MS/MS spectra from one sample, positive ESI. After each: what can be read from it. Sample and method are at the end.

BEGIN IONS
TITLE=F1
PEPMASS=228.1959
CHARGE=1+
79.0548 6 C6H7+ (C7H19NO2 lost)
81.0705 41 C6H9+ (C7H17NO2 lost)
83.0861 34 C6H11+ (C7H15NO2 lost)
85.0654 5 C5H9O+ (C8H17NO lost)
91.0547 6 C7H7+ (C6H19NO2 lost)
93.0704 13 C7H9+ (C6H17NO2 lost)
95.0860 100 C7H11+ (C6H15NO2 lost)
97.0653 9 C6H9O+ (C7H17NO lost)
97.1016 26 C7H13+ (C6H13NO2 lost)
105.0702 7 C8H9+ (C5H17NO2 lost)
107.0859 8 C8H11+ (C5H15NO2 lost)
109.1015 62 C8H13+ (C5H13NO2 lost)
111.0808 10 C7H11O+ (C6H15NO lost)
111.1171 4 C8H15+ (C5H11NO2 lost)
119.0857 20 C9H11+ (C4H15NO2 lost)
121.1014 6 C9H13+ (C4H13NO2 lost)
123.0806 5 C8H11O+ (C5H15NO lost)
123.1170 7 C9H15+ (C4H11NO2 lost)
133.1012 22 C10H13+ (C3H13NO2 lost)
135.1169 7 C10H15+ (C3H11NO2 lost)
137.0961 9
147.1168 13 C11H15+ (C2H11NO2 lost)
149.1325 8 C11H17+ (C2H9NO2 lost)
151.1481 11 C11H19+ (C2H7NO2 lost)
175.1481 71 C13H19+ (2 H2O + NH3 lost)
193.1588 29 C13H21O+ (H2O + NH3 lost)
211.1693 9 C13H23O2+ (NH3 lost)
228.1959 13 C13H26NO2+ (precursor)
END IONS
Ion formula C13H26NO2+; adduct and structure open. Estimated probability 1.00. Retention 9.4 min.

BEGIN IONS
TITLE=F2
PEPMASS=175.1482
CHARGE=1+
81.0707 18 C6H9+ (C7H10 lost)
91.0550 32 C7H7+ (C6H12 lost)
92.9507 17
105.0705 52 C8H9+ (C5H10 lost)
118.0709 10
119.0857 100 C9H11+ (C4H8 lost)
129.0701 24
131.0856 28 C10H11+ (C3H8 lost)
133.0652 16
133.1012 73 C10H13+ (C3H6 lost)
142.0779 21
147.0804 49
147.1169 38 C11H15+ (C2H4 lost)
151.9409 20
157.1012 78
175.1479 75 C13H19+ (precursor)
END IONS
Ion formula C13H19+; adduct and structure open. Possibly formed in the source. Estimated probability 0.99. Retention 9.4 min.

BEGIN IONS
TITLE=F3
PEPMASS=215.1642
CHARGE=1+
79.0548 11 C6H7+ (C6H16O3 lost)
81.0705 73 C6H9+ (C6H14O3 lost)
83.0861 30 C6H11+ (C6H12O3 lost)
85.0655 5 C5H9O+ (C7H14O2 lost)
91.0547 9 C7H7+ (C5H16O3 lost)
93.0704 3
95.0860 72 C7H11+ (C5H12O3 lost)
97.1017 17 C7H13+ (C5H10O3 lost)
99.0807 4
105.0702 15 C8H9+ (C4H14O3 lost)
107.0859 23 C8H11+ (C4H12O3 lost)
109.1016 8 C8H13+ (C4H10O3 lost)
111.1171 2
119.0858 7 C9H11+ (C3H12O3 lost)
121.1013 9 C9H13+ (C3H10O3 lost)
123.1170 6 C9H15+ (C3H8O3 lost)
137.1325 75 C10H17+ (C2H6O3 lost)
145.1011 2
147.1168 55 C11H15+ (CH8O3 lost)
155.1432 10 C10H19O+ (C2H4O2 lost)
159.1168 2
165.1275 9 C11H17O+ (CH6O2 lost)
169.1007 3
169.1587 6 C11H21O+ (CH2O2 lost)
183.1380 13 C11H19O2+ (CH4O lost)
187.1114 3
197.0961 3
201.1485 100 C11H21O3+ (CH2 lost)
END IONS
Ion C12H23O3+, likely [M+H]+ of C12H22O3; structure open. Estimated probability 1.00. Retention 9.4 min.

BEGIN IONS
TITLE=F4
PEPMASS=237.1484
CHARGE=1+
85.0654 13 C5H9O+ (C9H12O2 lost)
93.0705 8 C7H9+ (C7H12O3 lost)
95.0860 6 C7H11+ (C7H10O3 lost)
99.0445 17
105.0703 14 C8H9+ (C6H12O3 lost)
107.0859 10 C8H11+ (C6H10O3 lost)
119.0859 14 C9H11+ (C5H10O3 lost)
121.1015 34 C9H13+ (C5H8O3 lost)
131.0856 12 C10H11+ (C4H10O3 lost)
133.1013 41 C10H13+ (C4H8O3 lost)
135.0806 6 C9H11O+ (C5H10O2 lost)
135.1168 9 C10H15+ (C4H6O3 lost)
139.0392 9
145.1012 6 C11H13+ (C3H8O3 lost)
147.1166 7 C11H15+ (C3H6O3 lost)
149.0960 6 C10H13O+ (C4H8O2 lost)
149.1326 19 C11H17+ (C3H4O3 lost)
151.1118 9
159.1170 9 C12H15+ (C2H6O3 lost)
163.0755 8 C10H11O2+ (C4H10O lost)
173.1326 100 C13H17+ (CH2O2 + H2O lost)
175.1481 14 C13H19+ (CH2O3 lost)
177.1274 58 C12H17O+ (C2H4O2 lost)
191.1430 25 C13H19O+ (CH2O2 lost)
201.1273 14 C14H17O+ (2 H2O lost)
209.1532 7
219.1380 65 C14H19O2+ (H2O lost)
237.1483 98 C14H21O3+ (precursor)
END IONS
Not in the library, but it fragments like Damsin (C=C1C(=O)OC2C1CCC(C)C1CCC(=O)C12C) offset by -12.0000 = -C. Likely C14H20O3, observed as [M+H]+. The formula is firmer than the structure. Retention 9.4 min.

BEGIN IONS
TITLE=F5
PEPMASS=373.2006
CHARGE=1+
81.0705 10 C6H9+
95.0858 14 C7H11+
107.0862 13 C8H11+
109.0653 10 C7H9O+
119.0860 10 C9H11+
121.1017 8 C9H13+
123.0809 8 C8H11O+
131.0859 8 C10H11+
133.1012 11 C10H13+
145.1015 11 C11H13+
147.0812 8 C10H11O+
147.1170 8 C11H15+
157.1017 13 C12H13+
159.0806 8 C11H11O+
159.1174 8 C12H15+
171.1178 9 C13H15+
173.1333 10 C13H17+
185.1329 11 C14H17+ (C8H12O5 lost)
195.1175 10 C15H15+ (C7H14O5 lost)
197.1325 8 C15H17+ (C7H12O5 lost)
285.1864 9 C19H25O2+ (C3H4O3 lost)
309.1859 10 C21H25O2+ (CH2O2 + H2O lost)
313.1806 11 C20H25O3+ (C2H4O2 lost)
327.1969 10 C21H27O3+ (CH2O2 lost)
337.1796 8
355.1908 24 C22H27O4+ (H2O lost)
355.2285 10
373.2007 100 C22H29O5+ (precursor)
END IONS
Ion formula C22H29O5+; adduct and structure open. Estimated probability 0.98. Retention 9.4 min.

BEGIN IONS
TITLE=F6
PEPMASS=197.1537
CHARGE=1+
79.0547 4 C6H7+ (C6H14O2 lost)
81.0706 13 C6H9+ (C6H12O2 lost)
83.0497 5 C5H7O+ (C7H14O lost)
83.0860 4
85.0290 29 C4H5O2+ (C8H16 lost)
93.0704 5 C7H9+ (C5H12O2 lost)
95.0494 6 C6H7O+ (C6H14O lost)
95.0860 16 C7H11+ (C5H10O2 lost)
97.0648 4
99.0807 4
105.0701 5 C8H9+ (C4H12O2 lost)
107.0859 8 C8H11+ (C4H10O2 lost)
109.0649 6 C7H9O+ (C5H12O lost)
109.1015 9 C8H13+ (C4H8O2 lost)
113.0600 4
119.0857 4 C9H11+ (C3H10O2 lost)
123.0809 8 C8H11O+ (C4H10O lost)
133.1016 7 C10H13+ (C2H8O2 lost)
135.1171 10 C10H15+ (C2H6O2 lost)
137.0961 4 C9H13O+ (C3H8O lost)
137.1324 4 C10H17+ (C2H4O2 lost)
141.0911 100 C8H13O2+ (C4H8 lost)
151.1484 3
153.1387 4
161.0961 5
179.1064 17
179.1426 5
197.1535 68 C12H21O2+ (precursor)
END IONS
Ion formula C12H21O2+; adduct and structure open. Estimated probability 1.00. Retention 9.5 min.

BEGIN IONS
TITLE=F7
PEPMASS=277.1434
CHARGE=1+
81.0705 19 C6H9+ (C10H12O4 lost)
95.0861 20 C7H11+ (C9H10O4 lost)
107.0861 21 C8H11+ (C8H10O4 lost)
109.0650 23 C7H9O+ (C9H12O3 lost)
119.0860 31 C9H11+ (C7H10O4 lost)
121.1012 22 C9H13+ (C7H8O4 lost)
133.1013 23 C10H13+ (C6H8O4 lost)
145.1013 19 C11H13+ (C5H8O4 lost)
147.0804 24 C10H11O+ (C6H10O3 lost)
149.0235 100 C8H5O3+ (C8H16O lost)
157.1014 30 C12H13+ (C4H8O4 lost)
159.1172 19 C12H15+ (C4H6O4 lost)
161.0964 26 C11H13O+ (C5H8O3 lost)
165.1274 19 C11H17O+ (C5H4O3 lost)
171.1169 23 C13H15+ (C3H6O4 lost)
173.1323 20 C13H17+ (C3H4O4 lost)
175.0753 44 C11H11O2+ (C5H10O2 lost)
175.1122 17 C12H15O+ (C4H6O3 lost)
189.0913 18 C12H13O2+ (C4H8O2 lost)
189.1644 23 C14H21+ (C2O4 lost)
193.0860 21 C11H13O3+ (C5H8O lost)
203.1070 26 C13H15O2+ (C3H6O2 lost)
217.1223 33 C14H17O2+ (C2H4O2 lost)
231.1381 95 C15H19O2+ (CH2O2 lost)
231.1736 25
259.1322 36
259.1697 40
277.1454 55 C16H21O4+ (precursor)
END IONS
Ion formula C16H21O4+; adduct and structure open. Estimated probability 0.99. Retention 9.5 min.

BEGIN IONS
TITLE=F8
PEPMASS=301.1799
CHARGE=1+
81.0704 35 C6H9+
85.0654 33 C5H9O+
93.0702 26 C7H9+
95.0860 53 C7H11+
107.0860 24 C8H11+ (C11H14O3 lost)
109.1015 48 C8H13+ (C11H12O3 lost)
119.0859 29 C9H11+ (C10H14O3 lost)
121.1014 33 C9H13+ (C10H12O3 lost)
123.1172 19 C9H15+ (C10H10O3 lost)
131.0858 15 C10H11+ (C9H14O3 lost)
133.1012 23 C10H13+ (C9H12O3 lost)
135.1166 21 C10H15+ (C9H10O3 lost)
145.1010 23 C11H13+ (C8H12O3 lost)
157.1010 23 C12H13+ (C7H12O3 lost)
159.1169 24 C12H15+ (C7H10O3 lost)
171.1165 26 C13H15+ (C6H10O3 lost)
173.1327 17 C13H17+ (C6H8O3 lost)
183.1747 18
185.1326 16 C14H17+ (C5H8O3 lost)
199.1116 17 C14H15O+ (C5H10O2 lost)
199.1487 15 C15H19+ (C4H6O3 lost)
215.1792 18 C16H23+ (C3H2O3 lost)
233.1905 16
241.1593 18 C17H21O+ (C2H4O2 lost)
251.2005 38
255.1749 29 C18H23O+ (CH2O2 lost)
283.1694 42 C19H23O2+ (H2O lost)
301.1800 100 C19H25O3+ (precursor)
END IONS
Ion formula C19H25O3+; adduct and structure open. Estimated probability 1.00. Retention 9.6 min.

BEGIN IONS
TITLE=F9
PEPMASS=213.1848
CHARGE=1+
79.0548 18 C6H7+ (C7H18O2 lost)
81.0705 76 C6H9+ (C7H16O2 lost)
83.0864 45 C6H11+ (C7H14O2 lost)
85.0655 18 C5H9O+ (C8H16O lost)
88.0763 28
93.0703 37 C7H9+ (C6H16O2 lost)
95.0860 100 C7H11+ (C6H14O2 lost)
97.0652 12 C6H9O+ (C7H16O lost)
97.1018 30 C7H13+ (C6H12O2 lost)
99.0810 21 C6H11O+ (C7H14O lost)
107.0860 48 C8H11+ (C5H14O2 lost)
109.1016 32 C8H13+ (C5H12O2 lost)
111.0805 12 C7H11O+ (C6H14O lost)
113.0965 10 C7H13O+ (C6H12O lost)
121.1014 56
123.1172 22 C9H15+ (C4H10O2 lost)
125.0964 14 C8H13O+ (C5H12O lost)
135.1168 44 C10H15+ (C3H10O2 lost)
137.1327 15 C10H17+ (C3H8O2 lost)
149.1323 10 C11H17+ (C2H8O2 lost)
157.1015 19
171.1169 17
177.1638 39 C13H21+ (2 H2O lost)
185.0960 13
185.1324 12
195.1170 11
195.1748 12 C13H23O+ (H2O lost)
213.1852 94 C13H25O2+ (precursor)
END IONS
Ion formula C13H25O2+; adduct and structure open. Estimated probability 1.00. Retention 9.6 min.

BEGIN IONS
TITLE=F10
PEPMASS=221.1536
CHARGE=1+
81.0702 6 C6H9+ (C8H12O2 lost)
90.9771 7
93.0700 8 C7H9+ (C7H12O2 lost)
95.0857 11 C7H11+ (C7H10O2 lost)
105.0703 13 C8H9+ (C6H12O2 lost)
107.0861 13 C8H11+ (C6H10O2 lost)
109.1014 9 C8H13+ (C6H8O2 lost)
119.0859 18 C9H11+ (C5H10O2 lost)
121.1014 19 C9H13+ (C5H8O2 lost)
123.0803 12 C8H11O+ (C6H10O lost)
133.0645 6 C9H9O+ (C5H12O lost)
133.1014 22 C10H13+ (C4H8O2 lost)
135.1166 9 C10H15+ (C4H6O2 lost)
137.0595 9 C8H9O2+ (C6H12 lost)
147.0801 9 C10H11O+ (C4H10O lost)
147.1165 10 C11H15+ (C3H6O2 lost)
151.0753 9 C9H11O2+ (C5H10 lost)
157.1015 14 C12H13+ (C2H8O2 lost)
161.0963 24 C11H13O+ (C3H8O lost)
161.1326 33 C12H17+ (C2H4O2 lost)
165.0907 9 C10H13O2+ (C4H8 lost)
175.1115 19 C12H15O+ (C2H6O lost)
175.1481 18 C13H19+ (CH2O2 lost)
179.1061 8
189.0906 7
203.1050 13
203.1434 17 C14H19O+ (H2O lost)
221.1532 100 C14H21O2+ (precursor)
END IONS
Ion formula C14H21O2+; adduct and structure open. Estimated probability 1.00. Retention 9.6 min.

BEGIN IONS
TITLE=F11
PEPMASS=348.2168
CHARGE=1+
83.0498 13 C5H7O+
95.0860 8 C7H11+
97.0652 10 C6H9O+
101.0601 20 C5H9O2+
107.0859 6 C8H11+
111.0444 73 C6H7O2+
115.0757 32 C6H11O2+
129.0549 44 C6H9O3+
133.1013 6 C10H13+
135.1170 18 C10H15+
143.0704 39 C7H11O3+
147.0652 11 C6H11O4+
153.1274 31 C10H17O+ (C10H13NO3 lost)
161.0810 35 C7H13O4+ (C13H17N lost)
171.1376 7 C10H19O2+ (C10H11NO2 lost)
183.1168 6 C14H15+ (C6H15NO4 lost)
185.1539 16 C11H21O2+ (C9H9NO2 lost)
197.1327 7 C15H17+ (C5H13NO4 lost)
219.1743 12 C15H23O+ (C5H7NO3 lost)
220.1335 9 C13H18NO2+ (C7H12O2 lost)
267.1744 33 C19H23O+ (CH7NO3 lost)
281.1754 11 C16H25O4+ (C4H5N lost)
285.1847 18
299.1871 8
313.1767 24
330.2087 7
331.1860 25
348.2174 100 C20H30NO4+ (precursor)
END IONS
Ion formula C20H30NO4+; adduct and structure open. Estimated probability 0.99. Retention 9.7 min.

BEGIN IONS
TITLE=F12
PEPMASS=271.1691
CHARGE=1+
79.0548 13 C6H7+ (C12H16O2 lost)
81.0706 14 C6H9+ (C12H14O2 lost)
95.0860 23 C7H11+ (C11H12O2 lost)
99.0809 12 C6H11O+ (C12H12O lost)
107.0859 11 C8H11+ (C10H12O2 lost)
109.1016 17 C8H13+ (C10H10O2 lost)
119.0858 23 C9H11+ (C9H12O2 lost)
121.1013 12 C9H13+ (C9H10O2 lost)
133.1012 12 C10H13+ (C8H10O2 lost)
137.0961 15 C9H13O+ (C9H10O lost)
143.0856 11 C11H11+ (C7H12O2 lost)
147.1169 12 C11H15+ (C7H8O2 lost)
155.1065 24 C9H15O2+ (C9H8 lost)
169.1015 16 C13H13+ (C5H10O2 lost)
171.1168 13 C13H15+ (C5H8O2 lost)
175.1483 30 C13H19+ (C5H4O2 lost)
183.1164 19 C14H15+ (C4H8O2 lost)
185.1326 12 C14H17+ (C4H6O2 lost)
187.1118 14 C13H15O+ (C5H8O lost)
193.1589 30
211.1116 37 C15H15O+ (C3H8O lost)
211.1477 14
221.1535 57 C14H21O2+ (C4H2 lost)
225.1281 11 C16H17O+ (C2H6O lost)
225.1637 28 C17H21+ (CH2O2 lost)
229.1584 16
253.1582 20
271.1693 100 C18H23O2+ (precursor)
END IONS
Ion formula C18H23O2+; adduct and structure open. Estimated probability 1.00. Retention 9.7 min.

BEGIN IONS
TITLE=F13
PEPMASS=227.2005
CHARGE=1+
79.0547 5 C6H7+ (C8H20O2 lost)
81.0705 27 C6H9+ (C8H18O2 lost)
83.0861 27 C6H11+ (C8H16O2 lost)
85.0654 19 C5H9O+ (C9H18O lost)
90.9772 3
93.0705 16 C7H9+ (C7H18O2 lost)
95.0861 99 C7H11+ (C7H16O2 lost)
97.1017 13 C7H13+ (C7H14O2 lost)
99.0810 12 C6H11O+ (C8H16O lost)
107.0859 40 C8H11+ (C6H16O2 lost)
109.1016 100 C8H13+ (C6H14O2 lost)
111.0807 3
111.1171 6 C8H15+ (C6H12O2 lost)
113.0964 4
121.1014 64 C9H13+ (C5H14O2 lost)
123.1171 43 C9H15+ (C5H12O2 lost)
125.0962 6 C8H13O+ (C6H14O lost)
127.1119 8 C8H15O+ (C6H12O lost)
135.1170 54
139.1120 6 C9H15O+ (C5H12O lost)
149.1326 61 C11H17+ (C3H10O2 lost)
151.1482 91 C11H19+ (C3H8O2 lost)
153.1273 7 C10H17O+ (C4H10O lost)
165.1635 5 C12H21+ (C2H6O2 lost)
186.1853 19
191.1795 72 C14H23+ (2 H2O lost)
209.1905 4
227.2003 9 C14H27O2+ (precursor)
END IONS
Ion formula C14H27O2+; adduct and structure open. Estimated probability 1.00. Retention 9.7 min.

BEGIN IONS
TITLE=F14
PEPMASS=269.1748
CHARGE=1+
83.0862 10 C6H11+ (C9H14O4 lost)
93.0705 10 C7H9+ (C8H16O4 lost)
95.0860 13 C7H11+ (C8H14O4 lost)
97.1017 9 C7H13+ (C8H12O4 lost)
107.0861 13 C8H11+ (C7H14O4 lost)
109.1016 13 C8H13+ (C7H12O4 lost)
111.0807 19 C7H11O+ (C8H14O3 lost)
121.1017 9 C9H13+ (C6H12O4 lost)
123.1171 7 C9H15+ (C6H10O4 lost)
125.0599 18 C7H9O2+ (C8H16O2 lost)
135.0805 12 C9H11O+ (C6H14O3 lost)
135.1167 8 C10H15+ (C5H10O4 lost)
139.0392 7 C7H7O3+ (C8H18O lost)
139.0755 65 C8H11O2+ (C7H14O2 lost)
149.1328 8 C11H17+ (C4H8O4 lost)
153.0548 16 C8H9O3+ (C7H16O lost)
157.0496 9 C7H9O4+ (C8H16 lost)
163.0755 9
163.1116 9 C11H15O+ (C4H10O3 lost)
171.0652 19 C8H11O4+ (C7H14 lost)
181.0865 14 C10H13O3+ (C5H12O lost)
195.1380 17 C12H19O2+ (C3H6O2 lost)
209.1174 8 C12H17O3+ (C3H8O lost)
209.1336 8
223.1485 8
227.1275 100 C12H19O4+ (C3H6 lost)
251.2011 12
269.1758 24 C15H25O4+ (precursor)
END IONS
Ion formula C15H25O4+; adduct and structure open. Estimated probability 0.99. Retention 9.7 min.

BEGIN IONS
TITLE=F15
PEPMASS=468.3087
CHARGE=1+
81.0706 5 C6H9+
85.0654 6 C5H9O+
86.0971 18 C5H12N+
93.0703 6 C7H9+
95.0493 6 C6H7O+
95.0861 6 C7H11+
101.0604 6 C5H9O2+
104.1074 79 C5H14NO+
105.0703 4
107.0860 7 C8H11+
119.0858 7 C9H11+
121.1014 7 C9H13+
123.0805 8 C8H11O+
125.0002 7 C2H6O4P+
133.1013 5 C10H13+
145.1013 7 C11H13+
147.1171 5 C11H15+
151.0764 4 C9H11O2+
159.1171 5 C12H15+
165.0918 4 C10H13O2+
184.0735 100 C5H15NO4P+
187.1105 4
285.2429 4
380.3896 21
433.2131 7
450.2974 10
451.4587 7
468.3126 18 C22H47NO7P+ (precursor)
END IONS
[M+H]+ of LPC 14:0, C22H46NO7P (rule-based lipid annotation). Retention 9.7 min.

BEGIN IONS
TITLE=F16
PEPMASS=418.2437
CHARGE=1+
83.0498 5 C5H7O+
101.0602 9 C5H9O2+
107.0857 1
109.1017 2
111.0445 25 C6H7O2+
119.0858 1
121.0648 1
129.0549 16 C6H9O3+
137.0964 2
147.0653 6 C6H11O4+
165.0913 2
183.1018 7 C10H15O3+
201.1123 60 C10H17O4+
255.1591 5 C14H23O4+ (C6H13NO4 lost)
273.1696 8 C14H25O5+ (C6H11NO3 lost)
383.2253 2
401.2174 100 C20H33O8+ (NH3 lost)
END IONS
Ion formula C20H36NO8+; adduct and structure open. Estimated probability 1.00. Retention 9.7 min.

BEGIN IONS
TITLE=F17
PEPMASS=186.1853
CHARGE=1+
83.0497 2
83.0862 2
84.0447 3
84.9603 4
94.0739 3
95.0855 2
96.0894 2
98.0608 2
98.0967 2
108.0891 4
112.0833 2
116.1073 59 C6H14NO+ (C5H10 lost)
122.1043 2
126.0553 12
138.0555 3
144.0656 7
150.1357 7
158.1061 2
168.1463 3
186.1853 100 C11H24NO+ (precursor)
END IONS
Ion C11H24NO+, likely [M+H]+ of C11H23NO; structure open. Estimated probability 0.94. Retention 9.7 min.
Ranked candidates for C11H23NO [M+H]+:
N-[(2S)-2-methylbutyl]hexanamide, CCCCCC(=O)NCC(C)CC: 0.20
N-pentylhexanamide, CCCCCNC(=O)CCCCC: 0.08
CCC(C)CNC(=O)C(C)C(C)C (in silico): 0.07
3-methyl-N-(2-methylbutyl)pentanamide, CCC(C)CNC(=O)CC(C)CC: 0.05
none of these: 0.60

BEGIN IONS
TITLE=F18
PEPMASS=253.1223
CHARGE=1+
91.0547 2
105.0338 6 C7H5O+ (C10H12O lost)
119.0857 2
175.0754 85 C11H11O2+ (C6H6 lost)
178.0773 3
193.1013 2
207.0805 11 C15H11O+ (C2H6O lost)
211.1117 1
217.1017 1
219.0804 2
220.0881 5
221.1534 1
235.1116 100 C17H15O+ (H2O lost)
253.1221 70 C17H17O2+ (precursor)
END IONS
Ion C17H17O2+, likely [M+H]+ of C17H16O2; structure open. Estimated probability 0.99. Retention 9.8 min.

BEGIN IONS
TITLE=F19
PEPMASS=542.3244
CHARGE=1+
81.0704 7 C6H9+
86.0971 17 C5H12N+
93.0704 7 C7H9+
95.0862 12 C7H11+
97.0657 6 C6H9O+
101.0602 6 C5H9O2+
104.1075 77 C5H14NO+
107.0859 6 C8H11+
109.0654 9 C7H9O+
109.1014 8 C8H13+
111.0809 5 C7H11O+
121.1015 7 C9H13+
123.0807 6 C8H11O+
124.9999 9 C2H6O4P+
133.1016 5 C10H13+
135.0805 7 C9H11O+
137.0963 8 C9H13O+
147.1172 5 C11H15+
159.1172 7 C12H15+
183.1177 6 C14H15+
184.0733 100 C5H15NO4P+
191.1060 6
197.1337 5 C15H17+
405.2005 6
460.2364 5
461.2707 6
524.3129 6
542.3256 14 C28H49NO7P+ (precursor)
END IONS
lysophosphatidylcholine; LPC 20:5; C28H48NO7P; [M+H]+. Retention 9.8 min.

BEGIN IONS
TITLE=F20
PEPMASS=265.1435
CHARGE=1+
79.0549 13 C6H7+ (C9H14O4 lost)
95.0498 3
97.0652 3
107.0496 69 C7H7O+ (C8H14O3 lost)
107.0860 3
121.1016 3
131.0857 3
135.1169 3
145.1012 6 C11H13+ (C4H8O4 lost)
149.0597 6 C9H9O2+ (C6H12O2 lost)
149.0964 3
151.0755 3
159.0441 14
159.0805 4 C11H11O+ (C4H10O3 lost)
159.1169 11 C12H15+ (C3H6O4 lost)
163.1117 3
172.0881 3
173.0960 5 C12H13O+ (C3H8O3 lost)
177.0547 86 C10H9O3+ (C5H12O lost)
177.1271 6 C12H17O+ (C3H4O3 lost)
187.1118 17 C13H15O+ (C2H6O3 lost)
191.1067 5 C12H15O2+ (C3H6O2 lost)
200.0835 3
205.1224 46 C13H17O2+ (C2H4O2 lost)
215.1067 14 C14H15O2+ (CH6O2 lost)
233.1172 44 C14H17O3+ (CH4O lost)
235.1329 6 C14H19O3+ (CH2O lost)
265.1442 100 C15H21O4+ (precursor)
END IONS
Ion formula C15H21O4+; adduct and structure open. Estimated probability 1.00. Retention 9.8 min.

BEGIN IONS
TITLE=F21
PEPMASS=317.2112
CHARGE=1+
81.0704 46 C6H9+
95.0860 54 C7H11+
105.0701 33 C8H9+
107.0856 39 C8H11+
109.1015 41 C8H13+
119.0861 47 C9H11+ (C11H18O3 lost)
121.1014 45 C9H13+ (C11H16O3 lost)
123.0808 29 C8H11O+ (C12H18O2 lost)
133.1011 49 C10H13+ (C10H16O3 lost)
145.1012 34 C11H13+ (C9H16O3 lost)
147.1167 38 C11H15+ (C9H14O3 lost)
149.0963 58 C10H13O+ (C10H16O2 lost)
157.1011 36 C12H13+ (C8H16O3 lost)
159.1172 43 C12H15+ (C8H14O3 lost)
171.1168 33 C13H15+ (C7H14O3 lost)
175.1118 44 C12H15O+ (C8H14O2 lost)
183.1174 31 C14H15+ (C6H14O3 lost)
187.1109 31
190.1357 50 C13H18O+•
211.1485 29 C16H19+ (C4H10O3 lost)
225.1272 29
229.0987 35
271.1700 38 C18H23O2+ (C2H6O lost)
271.2054 30
285.1516 35
299.1642 68
299.2009 76 C20H27O2+ (H2O lost)
317.2114 100 C20H29O3+ (precursor)
END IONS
Ion formula C20H29O3+; adduct and structure open. Estimated probability 1.00. Retention 9.8 min.

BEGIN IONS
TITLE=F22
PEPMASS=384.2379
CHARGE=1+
81.0706 10 C6H9+
95.0861 10 C7H11+
107.0859 10 C8H11+
109.1016 12 C8H13+
123.1170 12 C9H15+
133.1015 12 C10H13+
137.0600 13 C8H9O2+
139.0755 25 C8H11O2+
151.1119 49 C10H15O+
161.0961 14 C11H13O+
167.0703 38 C9H11O3+
177.0911 25 C11H13O2+
179.1068 30 C11H15O2+
195.1017 18 C11H15O3+ (C9H19NO3 lost)
219.1015 9
237.1121 60 C13H17O4+ (C7H17NO2 lost)
243.1745 9 C17H23O+ (C3H11NO5 lost)
247.1696 11 C16H23O2+ (C4H11NO4 lost)
257.1537 14 C17H21O2+ (C3H13NO4 lost)
271.1692 15 C18H23O2+ (C2H11NO4 lost)
275.1644 19 C17H23O3+ (C3H11NO3 lost)
289.1800 17 C18H25O3+ (C2H9NO3 lost)
299.1642 40 C19H23O3+ (CH11NO3 lost)
307.1894 14
317.1749 100 C19H25O4+ (CH9NO2 lost)
335.1853 65
349.2031 18 C20H29O5+ (H2O + NH3 lost)
367.2152 11
END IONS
Ion C20H34NO6+, likely [M+NH4]+ of C20H30O6; structure open. Estimated probability 1.00. Retention 9.8 min.

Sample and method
Source given for the study: environmental samples
Acquired on: Q Exactive
Preparation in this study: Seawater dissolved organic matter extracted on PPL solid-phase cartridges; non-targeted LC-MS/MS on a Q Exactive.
Extract: PPL solid-phase extraction
Material: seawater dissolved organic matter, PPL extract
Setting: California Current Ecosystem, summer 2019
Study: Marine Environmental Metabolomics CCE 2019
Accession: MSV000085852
